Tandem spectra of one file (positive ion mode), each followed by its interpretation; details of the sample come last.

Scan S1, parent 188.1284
56.0500,4
71.0493,7 [C4H7O+ loss of C5H11NO2]
72.0810,3
86.0964,6 [C5H12N+ loss of C4H6O3]
100.0756,100 [C5H10NO+ loss of C4H8O2]
101.0596,4
101.0790,8
107.0855,3
109.0648,3
114.0914,12 [C6H12NO+ loss of C3H6O2]
118.0863,5 [C5H12NO2+ loss of C4H6O]
121.9660,4
146.0601,5
152.0705,3
162.0549,28
170.0599,4
Interpretation: Ion formula C9H18NO3+; adduct and structure open. Estimated probability 1.00. RT 2.1 min.

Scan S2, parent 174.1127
57.0703,26 [C4H9+ loss of C4H7NO3]
69.0701,8 [C5H9+ loss of C3H7NO3]
72.0810,5 [C4H10N+ loss of C4H6O3]
85.0648,20 [C5H9O+ loss of C3H7NO2]
86.0964,3
90.0549,61 [C3H8NO2+ loss of C5H8O]
95.0855,10 [C7H11+ loss of CH5NO3]
97.0647,5 [C6H9O+ loss of C2H7NO2]
106.9920,4
110.0602,3
125.0027,7
126.0913,5 [C7H12NO+ loss of CH4O2]
128.1071,3
138.0915,5 [C8H12NO+ loss of 2 H2O]
139.0757,3
156.1019,100 [C8H14NO2+ loss of H2O]
157.1053,9
174.1123,7 [precursor]
Interpretation: Likely formula C8H15NO3 ([M+H]+, ion C8H16NO3+). Estimated probability 0.74. RT 2.3 min.

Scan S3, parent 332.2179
56.0499,3
70.0653,6 [C4H8N+]
72.0810,5 [C4H10N+]
74.0602,7 [C3H8NO+]
84.0808,3
86.0965,36 [C5H12N+]
87.0998,4
101.0710,15 [C4H9N2O+]
116.0706,3
120.0808,6 [C8H10N+]
142.1230,5 [C8H16NO+ loss of C7H14N2O4]
143.1180,6 [C7H15N2O+ loss of C8H15NO4]
187.1443,100 [C9H19N2O2+ loss of C6H11NO3]
188.1480,11
197.0188,3
200.1395,4 [C9H18N3O2+ loss of C6H12O3]
206.0791,6
215.1390,21 [C10H19N2O3+ loss of C5H11NO2]
Interpretation: Likely formula C15H29N3O5 ([M+H]+, ion C15H30N3O5+). Likely class: Carboxylic acids and derivatives. Estimated probability 0.98. RT 1.9 min.
Candidates for C15H29N3O5 [M+H]+, with the chance of each: Thr-Leu-Val, CC(C)CC(NC(=O)C(N)C(C)O)C(=O)NC(C(=O)O)C(C)C: 0.16; Thr-Ile-Val, CCC(C)C(NC(=O)C(N)C(C)O)C(=O)NC(C(=O)O)C(C)C: 0.11; none of these: 0.73

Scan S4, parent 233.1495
60.0448,35 [C2H6NO+ loss of C8H15NO3]
70.0290,5 [C3H4NO+ loss of C7H17NO3]
72.0447,4 [C3H6NO+ loss of C7H15NO3]
85.0648,3
86.0964,66 [C5H12N+ loss of C5H9NO4]
87.0552,4 [C3H7N2O+ loss of C7H14O3]
87.0998,4
88.0393,6 [C3H6NO2+ loss of C7H15NO2]
103.0753,3
104.0706,80 [C4H10NO2+ loss of C6H11NO2]
124.0760,4 [C7H10NO+ loss of C3H11NO3]
130.0499,4
144.0656,4 [C6H10NO3+ loss of C4H11NO]
146.1177,100 [C7H16NO2+ loss of C3H5NO2]
147.1209,8
173.1285,40 [C8H17N2O2+ loss of C2H4O2]
174.1320,3
184.0970,5 [C9H14NO3+ loss of CH7NO]
201.1233,5 [C9H17N2O3+ loss of CH4O]
202.1076,7 [C9H16NO4+ loss of CH5N]
216.1228,9 [C10H18NO4+ loss of NH3]
233.1493,11 [precursor]
Interpretation: Likely formula C10H20N2O4 ([M+H]+, ion C10H21N2O4+). Estimated probability 0.99. RT 1.9 min.
Candidates for C10H20N2O4 [M+H]+, with the chance of each: COC(=O)C(CC(C)C)NC(=O)C(N)CO (in silico): 0.10; CCC(C)C(NC(=O)C(N)CO)C(=O)OC (in silico): 0.04; none of these: 0.86

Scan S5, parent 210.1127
55.0547,8 [C4H7+ loss of C7H9NO3]
69.0702,5 [C5H9+ loss of C6H7NO3]
82.0652,7 [C5H8N+ loss of C6H8O3]
100.0756,9 [C5H10NO+ loss of C6H6O2]
101.0596,8 [C5H9O2+ loss of C6H7NO]
110.0601,11 [C6H8NO+ loss of C5H8O2]
133.1013,5 [C10H13+ loss of CH3NO3]
140.1069,8 [C8H14NO+ loss of C3H2O2]
146.0964,12 [C10H12N+ loss of CH2O2 + H2O]
148.1122,9 [C10H14N+ loss of CH2O3]
150.0914,16 [C9H12NO+ loss of C2H4O2]
152.0708,7 [C8H10NO2+ loss of C3H6O]
164.0707,10 [C9H10NO2+ loss of C2H6O]
164.1071,29 [C10H14NO+ loss of CH2O2]
165.1023,7
166.0864,7 [C9H12NO2+ loss of C2H4O]
168.1020,13 [C9H14NO2+ loss of C2H2O]
182.1180,7 [C10H16NO2+ loss of CO]
192.1021,46 [C11H14NO2+ loss of H2O]
193.1057,5
194.0813,8 [C10H12NO3+ loss of CH4]
210.1125,100 [precursor]
Interpretation: Ion formula C11H16NO3+; adduct and structure open. Estimated probability 0.99. RT 2.2 min.

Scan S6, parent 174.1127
57.0703,7 [C4H9+ loss of C4H7NO3]
69.0702,7 [C5H9+ loss of C3H7NO3]
85.0649,4 [C5H9O+ loss of C3H7NO2]
86.0964,3
90.0549,14 [C3H8NO2+ loss of C5H8O]
95.0856,7 [C7H11+ loss of CH5NO3]
97.0648,6 [C6H9O+ loss of C2H7NO2]
106.9919,6
110.0601,3
125.0026,6
126.0914,5 [C7H12NO+ loss of CH4O2]
138.0914,5 [C8H12NO+ loss of 2 H2O]
139.0755,6 [C8H11O2+ loss of H2O + NH3]
156.1019,100 [C8H14NO2+ loss of H2O]
157.1052,10
158.0027,3
174.1126,6 [precursor]
Interpretation: Likely formula C8H15NO3 ([M+H]+, ion C8H16NO3+). Estimated probability 0.79. RT 1.9 min.
Candidates for C8H15NO3 [M+H]+, with the chance of each: 8-amino-3-oxooctanoic acid, NCCCCCC(=O)CC(=O)O: 0.10; none of these: 0.90

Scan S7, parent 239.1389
175.1231,30 [C11H15N2+ loss of CH2O2 + H2O]
176.1263,4
221.1284,100 [C12H17N2O2+ loss of H2O]
222.1319,14
239.1388,23 [precursor]
Interpretation: Ion formula C12H19N2O3+; adduct and structure open. Estimated probability 0.99. RT 2.3 min.

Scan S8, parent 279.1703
70.0654,4
72.0810,3
84.0809,100 [C5H10N+ loss of C10H13NO3]
85.0842,5
86.0965,26 [C5H12N+ loss of C10H11NO3]
105.0699,6 [C8H9+ loss of C7H14N2O3]
129.1024,5 [C6H13N2O+ loss of C9H10O2]
130.0865,10 [C6H12NO2+ loss of C9H11NO]
147.1129,4
164.0706,11 [C9H10NO2+ loss of C6H13NO]
216.1383,39 [C14H18NO+ loss of CH5NO2]
217.1417,5
279.1702,39 [precursor]
Interpretation: Likely formula C15H22N2O3 ([M+H]+, ion C15H23N2O3+). Estimated probability 0.74. RT 2.3 min.

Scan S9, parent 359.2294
70.0654,47 [C4H8N+]
72.0810,100 [C4H10N+]
84.0444,10 [C4H6NO+]
84.0808,15 [C5H10N+]
86.0965,70 [C5H12N+]
102.0549,12 [C4H8NO2+]
104.0528,9
116.0707,43 [C5H10NO2+]
120.0809,14 [C8H10N+]
129.1023,14 [C6H13N2O+]
132.1021,20 [C6H14NO2+]
143.1180,41 [C7H15N2O+]
171.1128,10 [C8H15N2O2+ loss of C8H16N2O3]
172.1156,12
183.1130,12 [C9H15N2O2+ loss of C7H16N2O3]
189.1237,11 [C8H17N2O3+ loss of C8H14N2O2]
197.1286,13 [C10H17N2O2+ loss of C6H14N2O3]
201.1237,39 [C9H17N2O3+ loss of C7H14N2O2]
217.1364,18
229.1182,31 [C10H17N2O4+ loss of C6H14N2O]
243.1337,14 [C11H19N2O4+ loss of C5H12N2O]
247.1109,18
Interpretation: Likely formula C16H30N4O5 ([M+H]+, ion C16H31N4O5+). Estimated probability 0.92. RT 2.3 min.

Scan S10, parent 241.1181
55.0546,4
86.0965,9 [C5H12N+ loss of C6H5NO4]
101.0598,6 [C5H9O2+ loss of C6H8N2O2]
123.0553,8 [C6H7N2O+ loss of C5H10O3]
142.0500,4 [C6H8NO3+ loss of C5H9NO]
162.0913,4 [C10H12NO+ loss of CH5NO3]
180.1020,17 [C10H14NO2+ loss of CH3NO2]
194.0815,5 [C10H12NO3+ loss of CH5NO]
196.0971,9 [C10H14NO3+ loss of CH3NO]
223.1076,100 [C11H15N2O3+ loss of H2O]
224.0917,14 [C11H14NO4+ loss of NH3]
224.1108,13
Interpretation: Ion formula C11H17N2O4+; adduct and structure open. Estimated probability 0.99. RT 2.1 min.

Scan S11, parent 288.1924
72.0810,27 [C4H10N+]
86.0964,17 [C5H12N+]
129.1023,100 [C6H13N2O+ loss of C7H13NO3]
130.1057,6
132.1020,14 [C6H14NO2+ loss of C7H12N2O2]
157.0971,20 [C7H13N2O2+ loss of C6H13NO2]
Interpretation: Likely formula C13H25N3O4 ([M+H]+, ion C13H26N3O4+). Likely class: Carboxylic acids and derivatives. Estimated probability 1.00. RT 2.2 min.
Candidates for C13H25N3O4 [M+H]+, with the chance of each: Gly-Val-Leu, CC(C)CC(NC(=O)C(NC(=O)CN)C(C)C)C(=O)O: 0.32; Gly-Val-Ile, CCC(C)C(NC(=O)C(NC(=O)CN)C(C)C)C(=O)O: 0.07; none of these: 0.61

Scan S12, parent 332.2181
70.0654,13 [C4H8N+]
72.0810,100 [C4H10N+]
74.0602,37 [C3H8NO+]
86.0965,55 [C5H12N+]
116.0707,7 [C5H10NO2+]
120.0809,12 [C8H10N+]
128.1072,40 [C7H14NO+]
132.1021,19 [C6H14NO2+]
138.0917,8 [C8H12NO+ loss of C7H18N2O4]
141.0661,11 [C6H9N2O2+ loss of C9H21NO3]
146.0603,7 [C9H8NO+ loss of C6H22N2O4]
146.1177,30 [C7H16NO2+ loss of C8H14N2O3]
155.1178,7 [C8H15N2O+ loss of C7H15NO4]
159.0762,8 [C6H11N2O3+ loss of C9H19NO2]
173.1286,62 [C8H17N2O2+ loss of C7H13NO3]
174.1319,7
187.1443,9 [C9H19N2O2+ loss of C6H11NO3]
188.0708,16
201.1237,60 [C9H17N2O3+ loss of C6H13NO2]
202.1274,7
215.1390,7 [C10H19N2O3+ loss of C5H11NO2]
233.1495,49 [C10H21N2O4+ loss of C5H9NO]
Interpretation: Likely formula C15H29N3O5 ([M+H]+, ion C15H30N3O5+). Estimated probability 0.99. RT 2.3 min.
Candidates for C15H29N3O5 [M+H]+, with the chance of each: Val-Thr-Leu, CC(C)CC(NC(=O)C(NC(=O)C(N)C(C)C)C(C)O)C(=O)O: 0.13; Val-Thr-Ile, CCC(C)C(NC(=O)C(NC(=O)C(N)C(C)C)C(C)O)C(=O)O: 0.05; none of these: 0.82

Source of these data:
Organism: Homo sapiens
Instrument: Q Exactive
Preparation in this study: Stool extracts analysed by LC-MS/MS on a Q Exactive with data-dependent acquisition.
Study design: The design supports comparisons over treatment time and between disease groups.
Material: feces
Clinical group: Crohn's disease
Time: week 4
Title: Untargeted Metabolomics Samples UCSD
